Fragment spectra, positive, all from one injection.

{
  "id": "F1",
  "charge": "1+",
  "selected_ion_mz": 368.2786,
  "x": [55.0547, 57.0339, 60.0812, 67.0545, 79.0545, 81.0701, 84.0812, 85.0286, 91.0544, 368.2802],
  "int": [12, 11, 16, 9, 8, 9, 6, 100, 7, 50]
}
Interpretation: Composition C21H38NO4+; not identified further. RT = 6.0 min Energy setting: 53.
Fragment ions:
55.0547: C4H7+
57.0339: C3H5O+
60.0812: C3H10N+
67.0545: C5H7+
79.0545: C6H7+
81.0701: C6H9+
84.0812: C5H10N+
85.0286: C4H5O2+
91.0544: C7H7+
368.2802: C21H38NO4+ (precursor)

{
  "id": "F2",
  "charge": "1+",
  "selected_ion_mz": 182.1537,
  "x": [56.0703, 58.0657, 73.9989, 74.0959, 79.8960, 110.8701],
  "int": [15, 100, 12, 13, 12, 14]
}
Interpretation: Composition C11H20NO+; not identified further. RT = 6.0 min Energy setting: 53.
Fragment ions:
58.0657: C3H8N+
74.0959: C4H12N+

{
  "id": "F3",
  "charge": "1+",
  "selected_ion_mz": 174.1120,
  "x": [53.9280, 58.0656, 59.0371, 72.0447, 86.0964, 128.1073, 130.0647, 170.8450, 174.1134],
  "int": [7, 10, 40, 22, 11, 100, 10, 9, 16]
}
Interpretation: C8H16NO3+; most likely C8H15NO3 as [M+H]+. No structure assigned. Class: Carboxylic acids and derivatives. RT = 6.1 min Energy setting: 53.
Fragment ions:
58.0656: C3H8N+
72.0447: C3H6NO+
86.0964: C5H12N+ loss of C3H4O3
128.1073: C7H14NO+ loss of CH2O2
174.1134: C8H16NO3+ (precursor)
Possible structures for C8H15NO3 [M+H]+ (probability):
N-acetyl-l-leucine, CC(=O)NC(CC(C)C)C(=O)O (0.38)
N-Acetyl-allo-isoleucine, CCC(C)C(NC(C)=O)C(=O)O (0.04)
3-methyl-2-(2-oxopropylamino)butanoic acid, CC(=O)CNC(C(=O)O)C(C)C (0.03)
not listed (0.55)

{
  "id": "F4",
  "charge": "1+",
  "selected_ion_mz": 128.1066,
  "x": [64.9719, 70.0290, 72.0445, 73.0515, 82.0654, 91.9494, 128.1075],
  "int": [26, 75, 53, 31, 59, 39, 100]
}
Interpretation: Composition C7H14NO+; not identified further. RT = 6.1 min Energy setting: 53.
Fragment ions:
70.0290: C3H4NO+ loss of C4H10
72.0445: C3H6NO+ loss of C4H8
82.0654: C5H8N+ loss of C2H6O
128.1075: C7H14NO+ (precursor)

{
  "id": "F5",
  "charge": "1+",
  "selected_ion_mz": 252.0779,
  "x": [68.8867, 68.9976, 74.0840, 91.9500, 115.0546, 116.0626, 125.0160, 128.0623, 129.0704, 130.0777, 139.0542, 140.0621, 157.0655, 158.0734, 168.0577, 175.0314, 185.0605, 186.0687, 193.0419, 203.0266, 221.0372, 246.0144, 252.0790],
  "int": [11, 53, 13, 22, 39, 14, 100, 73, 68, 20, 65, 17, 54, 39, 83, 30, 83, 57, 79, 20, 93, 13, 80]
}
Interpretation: Composition C13H15ClNO2+; not identified further. RT = 6.1 min Energy setting: 53.
Fragment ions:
68.9976: C3HO2+
115.0546: C9H7+
116.0626: C9H8+•
125.0160: C7H6Cl+
128.0623: C10H8+•
129.0704: C10H9+
130.0777: C10H10+•
139.0542: C11H7+
140.0621: C11H8+•
157.0655: C11H9O+ loss of C2H6ClNO
168.0577: C9H11ClN+ loss of C4H4O2
175.0314: C11H8Cl+ loss of C2H7NO2
185.0605: C9H12ClNO+•
186.0687: C9H13ClNO+ loss of C4H2O
193.0419: C11H10ClO+ loss of C2H5NO
203.0266: C12H8ClO+ loss of CH7NO
221.0372: C12H10ClO2+ loss of CH5N
252.0790: C13H15ClNO2+ (precursor)

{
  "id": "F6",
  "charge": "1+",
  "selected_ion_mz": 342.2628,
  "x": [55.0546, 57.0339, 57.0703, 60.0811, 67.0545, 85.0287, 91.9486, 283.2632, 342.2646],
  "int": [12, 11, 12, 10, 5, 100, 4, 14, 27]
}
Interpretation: Composition C19H36NO4+; not identified further. Class: Fatty Acyls. RT = 6.1 min Energy setting: 53.
Fragment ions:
55.0546: C4H7+
57.0339: C3H5O+
57.0703: C4H9+
60.0811: C3H10N+
67.0545: C5H7+
85.0287: C4H5O2+
283.2632: C18H35O2+ loss of CHNO2
342.2646: C19H36NO4+ (precursor)

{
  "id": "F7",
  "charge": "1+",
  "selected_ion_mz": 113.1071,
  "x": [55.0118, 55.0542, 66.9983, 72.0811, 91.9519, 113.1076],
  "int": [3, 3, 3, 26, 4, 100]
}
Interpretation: Composition C6H13N2+; not identified further. RT = 6.2 min Energy setting: 53.
Fragment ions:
55.0542: C4H7+ loss of C2H6N2
72.0811: C4H10N+ loss of C2H3N
113.1076: C6H13N2+ (precursor)

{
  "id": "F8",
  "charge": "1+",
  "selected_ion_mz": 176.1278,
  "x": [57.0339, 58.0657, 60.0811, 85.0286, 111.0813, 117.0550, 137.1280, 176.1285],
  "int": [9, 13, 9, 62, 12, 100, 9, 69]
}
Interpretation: C8H18NO3+; most likely C8H18NO3 as [M]+. No structure assigned. RT = 6.2 min Energy setting: 53.
Fragment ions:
57.0339: C3H5O+
58.0657: C3H8N+
60.0811: C3H10N+
85.0286: C4H5O2+ loss of C4H13NO
111.0813: C7H11O+ loss of CH7NO2
117.0550: C5H9O3+ loss of C3H9N
176.1285: C8H18NO3+ (precursor)
Possible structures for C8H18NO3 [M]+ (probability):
[(2R)-2-hydroxy-4-methoxy-4-oxobutyl]-trimethylazanium, COC(=O)CC(O)C[N+](C)(C)C (0.49)
not listed (0.51)

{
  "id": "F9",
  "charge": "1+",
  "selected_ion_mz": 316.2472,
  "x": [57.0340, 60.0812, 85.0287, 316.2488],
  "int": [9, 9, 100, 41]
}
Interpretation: Composition C17H34NO4+; not identified further. RT = 6.3 min Energy setting: 53.
Fragment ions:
57.0340: C3H5O+
60.0812: C3H10N+
85.0287: C4H5O2+
316.2488: C17H34NO4+ (precursor)

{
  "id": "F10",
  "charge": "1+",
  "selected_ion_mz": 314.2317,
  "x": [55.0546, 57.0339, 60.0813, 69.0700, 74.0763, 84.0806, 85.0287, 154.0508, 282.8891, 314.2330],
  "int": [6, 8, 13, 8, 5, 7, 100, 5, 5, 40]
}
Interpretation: Composition C17H32NO4+; not identified further. Class: Fatty Acyls. RT = 6.4 min Energy setting: 53.
Fragment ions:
55.0546: C4H7+
57.0339: C3H5O+
60.0813: C3H10N+
69.0700: C5H9+
84.0806: C5H10N+
85.0287: C4H5O2+
154.0508: C7H8NO3+
314.2330: C17H32NO4+ (precursor)

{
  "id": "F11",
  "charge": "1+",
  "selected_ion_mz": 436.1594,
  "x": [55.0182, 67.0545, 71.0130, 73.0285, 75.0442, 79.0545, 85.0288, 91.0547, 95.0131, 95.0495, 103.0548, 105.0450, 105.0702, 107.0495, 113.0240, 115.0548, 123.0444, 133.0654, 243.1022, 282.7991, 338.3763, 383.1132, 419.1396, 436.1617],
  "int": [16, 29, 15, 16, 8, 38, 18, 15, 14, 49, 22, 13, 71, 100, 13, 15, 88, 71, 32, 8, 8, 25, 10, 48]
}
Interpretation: C21H26NO9+; most likely C21H22O9 as [M+NH4]+. No structure assigned. Class: Isoflavonoids. RT = 6.5 min Energy setting: 53.
Fragment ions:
55.0182: C3H3O+
67.0545: C5H7+
71.0130: C3H3O2+
73.0285: C3H5O2+
75.0442: C3H7O2+
79.0545: C6H7+
85.0288: C4H5O2+
91.0547: C7H7+
95.0131: C5H3O2+
95.0495: C6H7O+
103.0548: C8H7+
105.0702: C8H9+
107.0495: C7H7O+
113.0240: C5H5O3+
115.0548: C9H7+
123.0444: C7H7O2+
133.0654: C9H9O+
243.1022: C15H15O3+
383.1132: C21H19O7+ loss of 2 H2O + NH3
436.1617: C21H26NO9+ (precursor)
Possible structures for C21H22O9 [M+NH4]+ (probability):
Equol 7-O-glucuronide, O=C(O)C1OC(Oc2ccc3c(c2)OCC(c2ccc(O)cc2)C3)C(O)C(O)C1O (0.33)
Equol 4'-O-glucuronide, O=C(O)C1OC(Oc2ccc(C3COc4cc(O)ccc4C3)cc2)C(O)C(O)C1O (0.06)
not listed (0.61)

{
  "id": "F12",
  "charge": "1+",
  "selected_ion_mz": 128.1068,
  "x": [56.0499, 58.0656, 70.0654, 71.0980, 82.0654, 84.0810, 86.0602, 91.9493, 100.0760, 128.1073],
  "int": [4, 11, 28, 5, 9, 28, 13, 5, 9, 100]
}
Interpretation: Composition C7H14NO+; not identified further. RT = 6.5 min Energy setting: 53.
Fragment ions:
56.0499: C3H6N+ loss of C4H8O
58.0656: C3H8N+ loss of C4H6O
70.0654: C4H8N+ loss of C3H6O
82.0654: C5H8N+ loss of C2H6O
84.0810: C5H10N+ loss of C2H4O
86.0602: C4H8NO+ loss of C3H6
100.0760: C5H10NO+ loss of C2H4
128.1073: C7H14NO+ (precursor)

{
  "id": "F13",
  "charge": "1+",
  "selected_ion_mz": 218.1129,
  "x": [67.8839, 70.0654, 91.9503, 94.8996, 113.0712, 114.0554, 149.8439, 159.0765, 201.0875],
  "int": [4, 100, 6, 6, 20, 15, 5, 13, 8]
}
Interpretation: Level 3: C8H15N3O4 | [M+H]+ | Acetylcitrulline or isomer | CC(O)=NC(CCCNC(=N)O)C(=O)O. Class: Organic acids and derivatives > Carboxylic acids and derivatives. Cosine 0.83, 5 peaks. RT = 6.7 min Energy setting: 53.
Fragment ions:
70.0654: C4H8N+
113.0712: C5H9N2O+
114.0554: C5H8NO2+
159.0765: C6H11N2O3+ loss of C2H5NO
201.0875: C8H13N2O4+ loss of NH3

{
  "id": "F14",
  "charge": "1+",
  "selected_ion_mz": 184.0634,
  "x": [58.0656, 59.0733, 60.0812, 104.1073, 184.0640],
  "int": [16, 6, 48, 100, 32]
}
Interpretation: Composition C5H14NO4S+; not identified further. Class: Organic sulfuric acids and derivatives. RT = 6.7 min Energy setting: 53.
Fragment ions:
58.0656: C3H8N+
60.0812: C3H10N+
104.1073: C5H14NO+ loss of SO3
184.0640: C5H14NO4S+ (precursor)

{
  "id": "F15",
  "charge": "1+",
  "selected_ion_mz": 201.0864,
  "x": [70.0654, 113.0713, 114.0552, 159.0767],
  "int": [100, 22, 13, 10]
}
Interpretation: Composition C8H13N2O4+; not identified further. RT = 6.7 min Energy setting: 53.
Fragment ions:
70.0654: C4H8N+
113.0713: C5H9N2O+ loss of C3H4O3
114.0552: C5H8NO2+ loss of C3H5NO2
159.0767: C6H11N2O3+ loss of C2H2O

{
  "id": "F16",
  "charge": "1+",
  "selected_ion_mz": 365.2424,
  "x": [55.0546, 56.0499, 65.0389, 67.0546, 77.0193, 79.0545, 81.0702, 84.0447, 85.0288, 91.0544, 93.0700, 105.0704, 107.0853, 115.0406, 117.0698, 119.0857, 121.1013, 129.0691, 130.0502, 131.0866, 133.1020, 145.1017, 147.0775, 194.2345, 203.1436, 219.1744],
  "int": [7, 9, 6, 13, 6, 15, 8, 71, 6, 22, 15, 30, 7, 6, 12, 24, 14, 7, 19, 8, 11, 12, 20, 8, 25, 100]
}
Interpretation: C20H33N2O4+; most likely C20H32N2O4 as [M+H]+. No structure assigned. Class: Carboxylic acids and derivatives. RT = 6.7 min Energy setting: 53.
Fragment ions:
55.0546: C4H7+
56.0499: C3H6N+
65.0389: C5H5+
67.0546: C5H7+
79.0545: C6H7+
81.0702: C6H9+
84.0447: C4H6NO+
85.0288: C4H5O2+
91.0544: C7H7+
93.0700: C7H9+
105.0704: C8H9+
107.0853: C8H11+
117.0698: C9H9+
119.0857: C9H11+
121.1013: C9H13+
130.0502: C5H8NO3+
131.0866: C10H11+
133.1020: C10H13+
145.1017: C11H13+
147.0775: C5H11N2O3+
203.1436: C14H19O+
219.1744: C15H23O+
Possible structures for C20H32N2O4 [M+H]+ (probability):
CC(C)(C)c1cc(CNC(CCC(N)=O)C(=O)O)cc(C(C)(C)C)c1O (in silico) (0.09)
CC(C)(C)c1cc(CNC(=O)CCC(N)C(=O)O)cc(C(C)(C)C)c1O (in silico) (0.05)
not listed (0.86)

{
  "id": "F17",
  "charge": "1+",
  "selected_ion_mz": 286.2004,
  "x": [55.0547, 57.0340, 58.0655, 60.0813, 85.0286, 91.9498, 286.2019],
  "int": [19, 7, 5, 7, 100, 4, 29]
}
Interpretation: Composition C15H28NO4+; not identified further. Class: Fatty Acyls. RT = 6.8 min Energy setting: 53.
Fragment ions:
55.0547: C4H7+
57.0340: C3H5O+
58.0655: C3H8N+
60.0813: C3H10N+
85.0286: C4H5O2+
286.2019: C15H28NO4+ (precursor)

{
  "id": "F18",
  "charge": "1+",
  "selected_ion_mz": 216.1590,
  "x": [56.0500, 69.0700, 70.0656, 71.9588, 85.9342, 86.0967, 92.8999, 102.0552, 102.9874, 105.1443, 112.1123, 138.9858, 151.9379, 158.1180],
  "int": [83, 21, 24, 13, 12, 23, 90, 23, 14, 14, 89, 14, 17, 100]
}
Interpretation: C11H22NO3+; most likely C11H21NO3 as [M+H]+. No structure assigned. Class: Carboxylic acids and derivatives. RT = 6.8 min Energy setting: 53.
Fragment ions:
56.0500: C3H6N+
69.0700: C5H9+
70.0656: C4H8N+
86.0967: C5H12N+
102.0552: C4H8NO2+
112.1123: C7H14N+
158.1180: C8H16NO2+ loss of C3H6O
Possible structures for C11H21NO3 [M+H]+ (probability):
CC(=O)CC(C)NC(CC(C)C)C(=O)O (0.30)
CCC(C)C(NC(C)CC(C)=O)C(=O)O (0.06)
not listed (0.64)

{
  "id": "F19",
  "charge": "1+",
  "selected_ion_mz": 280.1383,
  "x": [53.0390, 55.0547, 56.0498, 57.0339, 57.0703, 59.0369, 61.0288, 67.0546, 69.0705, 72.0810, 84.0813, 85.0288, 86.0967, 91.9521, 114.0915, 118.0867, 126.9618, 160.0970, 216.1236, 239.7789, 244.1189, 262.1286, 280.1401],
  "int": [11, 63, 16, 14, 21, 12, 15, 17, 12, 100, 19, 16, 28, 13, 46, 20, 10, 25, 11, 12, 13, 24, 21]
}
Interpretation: C11H22NO7+; most likely C11H21NO7 as [M+H]+. No structure assigned. RT = 6.8 min Energy setting: 53.
Fragment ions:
53.0390: C4H5+
55.0547: C4H7+
56.0498: C3H6N+
57.0339: C3H5O+
57.0703: C4H9+
61.0288: C2H5O2+
67.0546: C5H7+
69.0705: C5H9+
72.0810: C4H10N+
84.0813: C5H10N+
85.0288: C4H5O2+
86.0967: C5H12N+
114.0915: C6H12NO+
118.0867: C5H12NO2+
160.0970: C7H14NO3+
216.1236: C10H18NO4+ loss of CH2O2 + H2O
244.1189: C11H18NO5+ loss of 2 H2O
262.1286: C11H20NO6+ loss of H2O
280.1401: C11H22NO7+ (precursor)
Possible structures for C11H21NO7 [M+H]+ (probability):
CC(C)C(NC1OC(CO)C(O)C(O)C1O)C(=O)O (0.15)
CC(C)C(NC(C=O)C(O)C(O)C(O)CO)C(=O)O (0.12)
Fructosyl valine, CC(C)C(NC1(CO)OC(CO)C(O)C1O)C(=O)O (0.04)
CC(C)C(N)C(=O)OC(C=O)C(O)C(O)C(O)CO (0.03)
not listed (0.66)

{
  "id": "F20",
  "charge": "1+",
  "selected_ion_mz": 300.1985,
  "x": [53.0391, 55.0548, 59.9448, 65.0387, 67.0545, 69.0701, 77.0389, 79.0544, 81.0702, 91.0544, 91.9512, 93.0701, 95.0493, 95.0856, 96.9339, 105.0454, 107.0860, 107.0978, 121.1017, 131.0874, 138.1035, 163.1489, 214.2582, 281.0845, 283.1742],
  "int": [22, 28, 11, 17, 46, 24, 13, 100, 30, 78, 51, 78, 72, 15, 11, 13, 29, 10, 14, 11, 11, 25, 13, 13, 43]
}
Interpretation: Composition C16H30NO2S+; not identified further. RT = 6.9 min Energy setting: 53.
Fragment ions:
53.0391: C4H5+
55.0548: C4H7+
65.0387: C5H5+
67.0545: C5H7+
69.0701: C5H9+
77.0389: C6H5+
79.0544: C6H7+
81.0702: C6H9+
91.0544: C7H7+
93.0701: C7H9+
95.0493: C6H7O+
95.0856: C7H11+
107.0860: C8H11+
121.1017: C9H13+
163.1489: C12H19+
283.1742: C16H27O2S+ loss of NH3

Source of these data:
Sample origin: Rattus norvegicus
MS platform: Thermo Q Exactive Orbitrap
Preparation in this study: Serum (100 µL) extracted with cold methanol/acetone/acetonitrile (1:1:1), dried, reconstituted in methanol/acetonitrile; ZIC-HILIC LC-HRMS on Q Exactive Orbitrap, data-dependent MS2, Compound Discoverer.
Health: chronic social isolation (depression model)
Dose: 15 mg/kg/day
Time: 3 weeks treatment
Treatment: fluoxetine
Material: serum
Data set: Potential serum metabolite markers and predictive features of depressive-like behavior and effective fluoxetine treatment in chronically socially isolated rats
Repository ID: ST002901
